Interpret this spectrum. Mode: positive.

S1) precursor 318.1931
59.0613:999 69.0708:108[C5H9+] 75.0449:335[C3H7O2+] 85.0291:716[C4H5O2+] 86.0324:232 95.0861:140[C7H11+] 97.0655:346[C6H9O+] 99.0447:326[C5H7O2+] 101.0605:119[C5H9O2+] 111.0811:127[C7H11O+] 113.0602:279[C6H9O2+] 123.0809:121[C8H11O+] 131.0860:124[C10H11+] 159.0807:360[C11H11O+]
Call: Lipid: CAR 8:1;O2 (C15H27NO6, [M+H]+). Retention 1.9 min.

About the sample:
Organism: Homo sapiens
Acquired on: Q-Exactive
Preparation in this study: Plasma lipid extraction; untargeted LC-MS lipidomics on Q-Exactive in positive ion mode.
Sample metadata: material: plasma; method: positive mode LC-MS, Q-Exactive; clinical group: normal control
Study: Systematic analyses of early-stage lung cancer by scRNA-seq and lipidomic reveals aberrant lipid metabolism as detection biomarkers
